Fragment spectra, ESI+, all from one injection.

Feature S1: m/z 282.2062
57.0706 : 13% "C4H9+"
60.0451 : 5%
67.0547 : 3%
69.0704 : 3%
74.0970 : 100%
75.1001 : 4%
81.0703 : 5% "C6H9+"
85.0652 : 5% "C5H9O+"
93.0703 : 5% "C7H9+"
95.0497 : 5% "C6H7O+"
95.0856 : 5% "C7H11+"
99.0444 : 7% "C5H7O2+"
105.0701 : 3%
107.0860 : 5% "C8H11+"
109.0647 : 4% "C7H9O+"
109.1016 : 7% "C8H13+"
121.1010 : 5%
131.0855 : 3%
145.1008 : 4%
147.0802 : 3%
149.0955 : 4%
165.0891 : 4%
207.1008 : 10%
207.1355 : 34%
208.1378 : 3%
239.1784 : 3%
251.1253 : 10%
261.0410 : 6%
Result: The ion is C16H28NO3+. (p = 0.99). RT 210 s.

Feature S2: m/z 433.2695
57.0706 : 6% "C4H9+"
58.0658 : 48% "C3H8N+"
60.0450 : 7% "C2H6NO+"
74.0969 : 41% "C4H12N+"
100.0760 : 17% "C5H10NO+"
107.0859 : 9% "C8H11+"
121.1016 : 9%
136.0620 : 25%
147.0803 : 12% "C10H11O+"
161.0961 : 8% "C11H13O+"
176.0930 : 9%
178.1224 : 7% "C11H16NO+"
211.1474 : 10%
229.1585 : 7% "C16H21O+"
251.1796 : 22% "C19H23+"
252.1829 : 6%
269.1894 : 35% "C19H25O+"
270.1933 : 7%
275.1622 : 8%
292.1902 : 22% "C17H26NO3+"
297.1834 : 13%
315.1949 : 63% "C20H27O3+"
316.1948 : 23% "C22H24N2+•"
332.2229 : 16% "C20H30NO3+"
334.2001 : 13%
356.2213 : 10%
374.2328 : 19% "C22H32NO4+ (loss of C2H5NO)"
433.2695 : 100% "C24H37N2O5+ precursor"
Result: The ion is C24H37N2O5+. Another ion of the same compound would help confirm this. (p = 0.92). RT 199 s.

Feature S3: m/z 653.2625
61.0225 : 1%
74.0968 : 1%
136.0620 : 1%
137.0572 : 2% "C6H10NaO2+"
183.0624 : 2% "C7H12NaO4+"
187.0577 : 3% "C6H12NaO5+"
215.0893 : 2% "C8H16NaO5+"
218.9393 : 3% "C3NaO10+"
229.0677 : 1%
285.1299 : 1%
303.3387 : 1%
333.1166 : 4% "C12H22NaO9+"
361.1468 : 20% "C14H26NaO9+"
362.1501 : 3%
375.1261 : 5% "C14H24NaO10+"
376.1338 : 1%
403.1597 : 1%
431.1885 : 10% "C18H32NaO10+"
432.1898 : 2%
459.1892 : 1%
479.1714 : 6%
480.1810 : 2%
489.1950 : 2% "C20H34NaO12+"
507.2051 : 1%
549.2156 : 34% "C22H38NaO14+"
550.2177 : 9%
551.2198 : 2%
653.2624 : 100% "C26H46NaO17+ precursor"
Result: Ion C26H46NaO17+, likely [M+Na]+ of C26H46O17; structure open. (p = 0.97). RT 186 s.

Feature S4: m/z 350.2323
60.0450 : 16%
69.0703 : 15% "C5H9+"
71.0496 : 15% "C4H7O+"
74.0969 : 100%
81.0705 : 24% "C6H9+"
84.0812 : 31%
93.0703 : 19% "C7H9+"
95.0492 : 20% "C6H7O+"
95.0859 : 22% "C7H11+"
99.0445 : 30% "C5H7O2+"
107.0855 : 29% "C8H11+"
109.0651 : 24% "C7H9O+"
109.1012 : 22% "C8H13+"
119.0855 : 22% "C9H11+"
121.1011 : 18%
123.0804 : 23% "C8H11O+"
126.0912 : 27%
133.1008 : 23%
135.0804 : 16% "C9H11O+"
136.0619 : 53%
137.0956 : 18% "C9H13O+"
145.1017 : 23%
147.1164 : 20%
149.0956 : 16% "C10H13O+"
159.1164 : 19%
175.1113 : 15% "C12H15O+"
290.1609 : 17%
350.2315 : 41% "C20H32NO4+ precursor"
Result: The ion is C20H32NO4+. (p = 1.00). RT 184 s.

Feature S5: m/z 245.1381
67.0550 : 18% "C5H7+"
69.0704 : 20% "C5H9+"
79.0548 : 27% "C6H7+"
81.0704 : 33% "C6H9+"
93.0703 : 32% "C7H9+"
95.0858 : 27% "C7H11+"
107.0495 : 13% "C7H7O+"
107.0859 : 24% "C8H11+"
111.1172 : 13% "C8H15+"
119.0854 : 20% "C9H11+"
121.1013 : 100%
124.0870 : 15%
131.0857 : 18%
135.1168 : 27%
136.0619 : 35%
139.1120 : 37% "C9H15O+"
143.0853 : 13% "C11H11+"
145.1012 : 35%
147.0805 : 12% "C10H11O+ (loss of C2H10O4)"
149.0969 : 13% "C10H13O+ (loss of C2H8O4)"
159.1167 : 13%
163.1119 : 35% "C11H15O+ (loss of CH6O4)"
173.0965 : 16% "C12H13O+ (loss of H8O4)"
181.1222 : 13% "C11H17O2+ (loss of CH2O2 + H2O)"
187.1117 : 13%
227.1253 : 21%
230.1535 : 22%
245.1363 : 39% "C12H21O5+ precursor"
Result: Ion C12H21O5+, likely [M+H]+ of C12H20O5; structure open. (p = 0.89). RT 216 s.
Possible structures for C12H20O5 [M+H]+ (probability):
  Pandangolide 1a, CC1CCCCCC(O)C(=O)C(O)CC(=O)O1: 0.09
  6-[5-(carboxymethyl)oxolan-2-yl]hexanoic acid, O=C(O)CCCCCC1CCC(CC(=O)O)O1: 0.05
  O=C(O)CCCCCCCC1OC(=O)CC1O: 0.03
  not listed: 0.83

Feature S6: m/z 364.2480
58.0656 : 20%
60.0449 : 20%
74.0970 : 100%
81.0703 : 25% "C6H9+"
85.0650 : 22% "C5H9O+"
93.0701 : 17% "C7H9+"
95.0855 : 18% "C7H11+"
99.0445 : 23% "C5H7O2+"
105.0703 : 20% "C8H9+"
107.0858 : 22% "C8H11+"
109.0649 : 27% "C7H9O+"
109.1014 : 32% "C8H13+"
119.0853 : 19% "C9H11+"
121.0646 : 13% "C8H9O+"
121.1009 : 21%
127.1114 : 18% "C8H15O+"
133.1011 : 23%
135.0800 : 15% "C9H11O+"
136.0617 : 34%
145.1005 : 19%
147.0798 : 15% "C10H11O+"
149.0957 : 15% "C10H13O+"
187.1118 : 14% "C13H15O+"
217.9421 : 29%
231.1355 : 18%
287.1986 : 21%
304.2269 : 14% "C19H30NO2+ (loss of C2H4O2)"
364.2451 : 40% "C21H34NO4+ precursor"
Result: The ion is C21H34NO4+. (p = 1.00). RT 213 s.

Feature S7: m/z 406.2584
58.0658 : 46%
60.0450 : 25%
74.0970 : 57%
81.0702 : 11% "C6H9+"
93.0703 : 15% "C7H9+"
95.0858 : 11% "C7H11+"
100.0759 : 19%
107.0495 : 11% "C7H7O+"
107.0857 : 23% "C8H11+"
109.1014 : 14% "C8H13+"
121.1013 : 14%
133.1011 : 13%
135.0807 : 13% "C9H11O+"
136.0619 : 13%
145.1008 : 26%
147.0804 : 70% "C10H11O+"
161.0957 : 12% "C11H13O+"
187.1122 : 14% "C13H15O+"
195.1172 : 15% "C15H15+"
209.1333 : 11% "C16H17+"
219.0147 : 12%
251.1790 : 66%
252.1827 : 13%
269.1895 : 35% "C19H25O+"
270.1927 : 11%
285.1831 : 13%
329.2108 : 100% "C21H29O3+ (loss of C2H7NO2)"
330.2126 : 32%
Result: The ion is C23H36NO5+. (p = 1.00). RT 204 s.

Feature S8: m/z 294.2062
60.0450 : 19%
74.0970 : 58%
81.0702 : 36% "C6H9+"
82.0654 : 21%
85.0651 : 17% "C5H9O+"
93.0704 : 35% "C7H9+"
95.0860 : 36% "C7H11+"
96.0808 : 20%
99.0440 : 24% "C5H7O2+"
105.0705 : 28% "C8H9+"
107.0857 : 42% "C8H11+"
108.0814 : 37%
109.0650 : 25% "C7H9O+"
119.0857 : 28% "C9H11+"
121.1013 : 43%
131.0856 : 27%
133.1012 : 97%
135.0805 : 16% "C9H11O+"
136.0617 : 67%
145.1011 : 47%
157.1014 : 25%
159.1167 : 67%
173.1326 : 27%
176.1433 : 17% "C12H18N+"
195.1163 : 21% "C15H15+ (loss of C2H13NO3)"
234.1853 : 100% "C15H24NO+ (loss of C2H4O2)"
251.1794 : 19%
294.2060 : 34% "C17H28NO3+ precursor"
Result: The ion is C17H28NO3+. (p = 0.91). RT 216 s.

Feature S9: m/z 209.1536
60.0450 : 34%
69.0704 : 37% "C5H9+"
71.0497 : 100% "C4H7O+"
79.0548 : 29% "C6H7+"
81.0704 : 71% "C6H9+"
93.0703 : 64% "C7H9+"
95.0859 : 67% "C7H11+"
99.0443 : 66% "C5H7O2+"
105.0700 : 43% "C8H9+"
107.0857 : 93% "C8H11+"
109.0650 : 40% "C7H9O+"
109.1014 : 37% "C8H13+"
119.0857 : 47% "C9H11+ (loss of C4H10O2)"
121.1013 : 35%
123.0804 : 70% "C8H11O+ (loss of C5H10O)"
123.1171 : 29%
127.1229 : 27%
131.0856 : 31%
133.1012 : 69%
135.1167 : 44%
145.1015 : 31%
149.0961 : 26% "C10H13O+ (loss of C3H8O)"
151.0750 : 29% "C9H11O2+ (loss of C4H10)"
151.1116 : 69% "C10H15O+ (loss of C3H6O)"
153.0908 : 27% "C9H13O2+ (loss of C4H8)"
173.1323 : 28%
191.1426 : 28% "C13H19O+ (loss of H2O)"
209.1520 : 32% "C13H21O2+ precursor"
Result: The ion is C13H21O2+. (p = 1.00). RT 216 s.

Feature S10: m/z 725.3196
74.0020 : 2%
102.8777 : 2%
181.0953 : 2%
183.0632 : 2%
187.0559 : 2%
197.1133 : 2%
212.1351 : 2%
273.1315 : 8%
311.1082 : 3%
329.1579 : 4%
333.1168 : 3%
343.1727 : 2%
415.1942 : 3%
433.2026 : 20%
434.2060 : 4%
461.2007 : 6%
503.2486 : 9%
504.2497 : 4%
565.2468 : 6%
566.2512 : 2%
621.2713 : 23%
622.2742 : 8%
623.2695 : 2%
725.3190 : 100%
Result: No confident match or formula. RT 200 s.

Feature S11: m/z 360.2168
58.0657 : 13% "C3H8N+"
60.0450 : 15% "C2H6NO+"
70.0656 : 13% "C4H8N+"
74.0970 : 100% "C4H12N+"
81.0704 : 15% "C6H9+"
85.0652 : 31% "C5H9O+"
95.0860 : 14% "C7H11+"
107.0859 : 23% "C8H11+"
109.1015 : 21% "C8H13+"
119.0859 : 13% "C9H11+"
121.1015 : 17%
131.0856 : 16%
133.1011 : 13%
136.0617 : 33%
145.1013 : 14%
147.0803 : 38% "C10H11O+"
149.0963 : 21% "C10H13O+"
161.0957 : 12% "C11H13O+"
171.1174 : 12%
199.1118 : 12% "C14H15O+"
263.1266 : 13%
283.1682 : 13%
285.1836 : 28%
285.2203 : 20%
300.1947 : 17%
301.1786 : 21%
301.2153 : 13%
360.2120 : 28%
Result: The ion is C21H30NO4+. (p = 0.98). RT 192 s.

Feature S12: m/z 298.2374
57.0705 : 9% "C4H9+"
60.0450 : 79%
74.0970 : 100%
81.0704 : 16% "C6H9+"
93.0703 : 11% "C7H9+"
95.0860 : 17% "C7H11+"
105.0703 : 10% "C8H9+"
107.0858 : 14% "C8H11+"
109.1014 : 13% "C8H13+"
119.0859 : 14% "C9H11+"
121.1014 : 12%
123.1169 : 9%
131.0853 : 6%
133.1010 : 13%
135.1166 : 7%
136.0621 : 10%
145.1009 : 9%
147.0801 : 9% "C10H11O+"
147.1168 : 21%
159.0806 : 41% "C11H11O+"
161.1324 : 6% "C12H17+"
185.0961 : 15%
187.1121 : 10%
203.1794 : 51% "C15H23+ (loss of C2H9NO3)"
204.1822 : 10%
211.1479 : 7%
221.1896 : 13% "C15H25O+ (loss of C2H7NO2)"
253.1938 : 6%
Result: The ion is C17H32NO3+. (p = 1.00). RT 212 s.

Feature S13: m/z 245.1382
55.0549 : 42% "C4H7+"
57.0341 : 31% "C3H5O+"
67.0548 : 22% "C5H7+"
69.0340 : 11% "C4H5O+"
69.0704 : 12% "C5H9+"
79.0546 : 14% "C6H7+"
81.0704 : 17% "C6H9+"
83.0860 : 40% "C6H11+"
91.0547 : 6% "C7H7+"
93.0702 : 9% "C7H9+"
97.1015 : 100% "C7H13+"
98.1049 : 8%
105.0699 : 6% "C8H9+"
107.0858 : 28% "C8H11+"
109.1013 : 7% "C8H13+"
119.0857 : 7% "C9H11+"
124.0874 : 6%
125.0962 : 94% "C8H13O+"
126.0991 : 10%
135.0806 : 12% "C9H11O+"
136.0617 : 9%
145.1012 : 9%
171.1013 : 9% "C9H15O3+ (loss of C3H6O2)"
187.1114 : 8%
189.0918 : 8%
189.1115 : 52% "C9H17O4+ (loss of C3H4O)"
227.1273 : 8% "C12H19O4+ (loss of H2O)"
245.1372 : 21% "C12H21O5+ precursor"
Result: The ion is C12H21O5+. (p = 1.00). RT 192 s.

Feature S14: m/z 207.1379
57.0704 : 10% "C4H9+"
60.0450 : 9%
69.0341 : 8% "C4H5O+"
71.0498 : 10% "C4H7O+"
79.0548 : 9% "C6H7+"
81.0705 : 15% "C6H9+"
89.0601 : 23%
91.0546 : 12% "C7H7+"
93.0703 : 100% "C7H9+"
95.0860 : 10% "C7H11+"
99.0443 : 9% "C5H7O2+"
105.0703 : 13% "C8H9+"
107.0859 : 29% "C8H11+"
109.0649 : 12% "C7H9O+ (loss of C6H10O)"
109.1014 : 8% "C8H13+ (loss of C5H6O2)"
119.0855 : 15% "C9H11+ (loss of C4H8O2)"
121.0649 : 9% "C8H9O+ (loss of C5H10O)"
121.1013 : 20%
125.0596 : 10% "C7H9O2+ (loss of C6H10)"
133.1012 : 16%
147.0806 : 9% "C10H11O+ (loss of C3H8O)"
147.1168 : 9%
149.0963 : 38% "C10H13O+ (loss of C3H6O)"
149.1325 : 39% "C11H17+ (loss of C2H2O2)"
151.1119 : 18% "C10H15O+ (loss of C3H4O)"
184.9693 : 21%
189.1274 : 11% "C13H17O+ (loss of H2O)"
207.1378 : 53% "C13H19O2+ precursor"
Result: Ion C13H19O2+, likely [M+H]+ of C13H18O2; structure open. (p = 0.88). RT 187 s.

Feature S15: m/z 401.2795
57.0706 : 9% "C4H9+"
58.0658 : 10% "C3H8N+"
60.0450 : 9% "C2H6NO+"
74.0970 : 100% "C4H12N+"
75.1003 : 7%
93.0700 : 5% "C7H9+"
95.0860 : 19% "C7H11+"
107.0858 : 11% "C8H11+"
109.1012 : 5% "C8H13+"
121.1012 : 11%
131.0858 : 7%
133.1009 : 5%
136.0618 : 22%
145.1009 : 6%
147.0440 : 8% "C9H7O2+"
157.1008 : 5%
159.1165 : 5%
171.1164 : 5%
173.1325 : 7%
217.7586 : 4%
225.1628 : 4%
255.2101 : 14% "C19H27+"
267.1740 : 11% "C19H23O+"
283.2051 : 37% "C20H27O+"
284.2057 : 12%
285.1834 : 9%
342.2421 : 8%
401.2808 : 21% "C24H37N2O3+ precursor"
Result: The ion is C24H37N2O3+. Another ion of the same compound would help confirm this. (p = 0.93). RT 214 s.

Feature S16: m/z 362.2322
57.0706 : 8% "C4H9+"
58.0658 : 15%
60.0451 : 7%
74.0970 : 100%
81.0702 : 6% "C6H9+"
85.0653 : 9% "C5H9O+"
86.0968 : 8%
93.0701 : 6% "C7H9+"
95.0860 : 6% "C7H11+"
107.0859 : 9% "C8H11+"
109.1015 : 13% "C8H13+"
119.0858 : 5% "C9H11+"
120.0807 : 7%
121.1013 : 6%
131.0854 : 6%
133.1010 : 7%
136.0618 : 10%
145.1006 : 5%
147.0805 : 8% "C10H11O+"
149.0963 : 6% "C10H13O+"
151.0390 : 7% "C8H7O3+"
157.1015 : 5%
164.0929 : 5% "C6H14NO4+"
239.1803 : 5% "C18H23+"
263.1288 : 6% "C15H19O4+ (loss of C6H13N)"
267.1735 : 5%
285.1840 : 12%
362.2284 : 18%
Result: The ion is C21H32NO4+. (p = 1.00). RT 199 s.

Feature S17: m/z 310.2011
57.0706 : 5% "C4H9+"
60.0450 : 3%
74.0970 : 48%
81.0704 : 4%
93.0701 : 4% "C7H9+"
95.0861 : 5% "C7H11+"
107.0857 : 5% "C8H11+"
109.0649 : 3%
109.1012 : 3%
131.0855 : 5%
133.1009 : 3%
136.0624 : 4%
143.0856 : 3%
145.0649 : 8% "C10H9O+"
145.1009 : 4%
146.0961 : 9%
157.1013 : 11%
159.0804 : 100% "C11H11O+"
169.1009 : 4%
171.1168 : 4%
185.0960 : 49%
197.0963 : 6% "C14H13O+"
197.1312 : 4%
211.1120 : 11% "C15H15O+ (loss of C2H13NO3)"
252.1512 : 9%
256.2057 : 3%
267.1742 : 11%
284.2013 : 5%
Result: The ion is C17H28NO4+. (p = 0.98). RT 209 s.

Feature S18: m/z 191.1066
60.0451 : 16%
79.0548 : 7% "C6H7+"
80.9456 : 6%
81.0704 : 6% "C6H9+"
83.0496 : 6% "C5H7O+"
91.0546 : 6% "C7H7+"
93.0703 : 39% "C7H9+ (loss of C5H6O2)"
105.0701 : 25% "C8H9+ (loss of C4H6O2)"
105.9633 : 6%
107.0857 : 17% "C8H11+ (loss of C4H4O2)"
109.0651 : 100% "C7H9O+ (loss of C5H6O)"
110.0683 : 7%
116.9664 : 15%
119.0857 : 12% "C9H11+ (loss of C3H4O2)"
131.0856 : 7%
133.1013 : 11%
135.0441 : 12% "C8H7O2+ (loss of C4H8)"
135.0805 : 12% "C9H11O+ (loss of C3H4O)"
135.1168 : 34%
139.9820 : 28%
145.1011 : 67%
146.1050 : 7%
147.1167 : 13%
152.1433 : 42%
163.1115 : 6% "C11H15O+ (loss of CO)"
167.9770 : 36%
173.0958 : 8% "C12H13O+ (loss of H2O)"
191.1066 : 50% "C12H15O2+ precursor"
Result: The ion is C12H15O2+. (p = 1.00). RT 207 s.

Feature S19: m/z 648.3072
57.0341 : 2%
69.0342 : 10% "C4H5O+"
71.0133 : 3%
71.0498 : 6% "C4H7O+"
75.0447 : 25% "C3H7O2+"
81.0340 : 3%
83.0497 : 11% "C5H7O+"
85.0653 : 5% "C5H9O+"
87.0445 : 6% "C4H7O2+"
89.0603 : 3%
97.0289 : 41% "C5H5O2+"
98.0320 : 3%
99.0445 : 36% "C5H7O2+"
101.0602 : 20% "C5H9O2+"
111.0444 : 54% "C6H7O2+"
112.0475 : 4%
113.0597 : 3%
115.0395 : 6% "C5H7O3+"
115.0757 : 33% "C6H11O2+"
129.0548 : 54% "C6H9O3+"
130.0585 : 5%
143.0704 : 100% "C7H11O3+"
144.0738 : 9%
147.0656 : 8% "C6H11O4+"
153.0548 : 3%
175.0965 : 19% "C8H15O4+"
176.1002 : 2%
197.0822 : 2%
Result: Ion C26H50NO17+, likely [M+NH4]+ of C26H46O17; structure open. Likely class: Organooxygen compounds. (p = 0.95). RT 188 s.

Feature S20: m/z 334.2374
60.0450 : 9% "C2H6NO+"
74.0970 : 26% "C4H12N+"
81.0704 : 11% "C6H9+"
85.0652 : 7% "C5H9O+"
93.0703 : 13% "C7H9+"
95.0495 : 7% "C6H7O+"
95.0859 : 11% "C7H11+"
99.0445 : 17% "C5H7O2+"
107.0856 : 12% "C8H11+"
109.0650 : 9% "C7H9O+"
109.1015 : 9% "C8H13+"
119.0857 : 12% "C9H11+"
123.0806 : 8% "C8H11O+"
133.1013 : 12%
136.0616 : 9%
145.1012 : 14%
147.1163 : 10%
149.0964 : 7% "C10H13O+"
157.1012 : 8%
159.1168 : 9%
165.0913 : 7% "C10H13O2+"
167.1067 : 8% "C10H15O2+"
173.1324 : 8%
183.1015 : 15% "C10H15O3+"
199.1482 : 7% "C15H19+"
274.1806 : 7% "C17H24NO2+ (loss of C3H8O)"
277.1795 : 7% "C17H25O3+ (loss of C3H7N)"
334.2375 : 100% "C20H32NO3+ precursor"
Result: The ion is C20H32NO3+. (p = 0.99). RT 196 s.

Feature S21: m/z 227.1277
55.0184 : 8% "C3H3O+"
55.0549 : 46% "C4H7+"
57.0339 : 10% "C3H5O+"
67.0548 : 38% "C5H7+"
69.0339 : 11% "C4H5O+"
69.0705 : 13% "C5H9+"
79.0548 : 20% "C6H7+"
81.0704 : 21% "C6H9+"
83.0494 : 8% "C5H7O+"
83.0860 : 27% "C6H11+"
90.9768 : 7%
93.0703 : 17% "C7H9+"
95.0853 : 6% "C7H11+"
97.1015 : 76% "C7H13+"
105.0697 : 6% "C8H9+"
107.0858 : 34% "C8H11+"
109.1013 : 21% "C8H13+"
121.1015 : 11%
125.0962 : 81% "C8H13O+"
126.0993 : 7%
135.0804 : 11% "C9H11O+ (loss of C3H8O3)"
153.0903 : 8% "C9H13O2+ (loss of C3H6O2)"
171.0795 : 6%
171.1010 : 10% "C9H15O3+ (loss of C3H4O)"
171.1167 : 6%
181.1213 : 7%
189.1120 : 36% "C9H17O4+ (loss of C3H2)"
227.1269 : 100% "C12H19O4+ precursor"
Result: The ion is C12H19O4+. (p = 0.99). RT 192 s.

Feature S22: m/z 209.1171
60.0451 : 12%
71.0497 : 14% "C4H7O+"
81.0705 : 17% "C6H9+"
83.0495 : 10% "C5H7O+"
93.0703 : 25% "C7H9+"
95.0497 : 15% "C6H7O+"
95.0858 : 11% "C7H11+"
99.0444 : 46% "C5H7O2+"
105.0703 : 24% "C8H9+"
107.0858 : 30% "C8H11+"
109.0651 : 100% "C7H9O+"
109.1014 : 8% "C8H13+"
119.0858 : 16% "C9H11+ (loss of C3H6O3)"
121.1013 : 10%
133.1009 : 13%
135.0807 : 10% "C9H11O+ (loss of C3H6O2)"
135.1166 : 20%
145.1012 : 85%
146.1045 : 10%
147.1169 : 15%
149.0962 : 8% "C10H13O+ (loss of C2H4O2)"
151.1120 : 10% "C10H15O+ (loss of C2H2O2)"
163.1118 : 67% "C11H15O+ (loss of CH2O2)"
164.1150 : 11%
173.0955 : 9% "C12H13O+ (loss of 2 H2O)"
191.1066 : 77% "C12H15O2+ (loss of H2O)"
192.1099 : 10%
209.1143 : 8%
Result: The ion is C12H17O3+. (p = 1.00). RT 207 s.

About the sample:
Source given for the study: environmental samples
MS platform: Q Exactive HF
Study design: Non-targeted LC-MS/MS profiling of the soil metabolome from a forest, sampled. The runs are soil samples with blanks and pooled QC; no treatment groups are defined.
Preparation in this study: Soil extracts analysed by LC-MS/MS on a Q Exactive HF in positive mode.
Material: forest soil
Setting: forest
Method: positive mode LC-MS/MS, Q Exactive HF
Study: Tuebingen Forest Soil Meta-Metabolome
MassIVE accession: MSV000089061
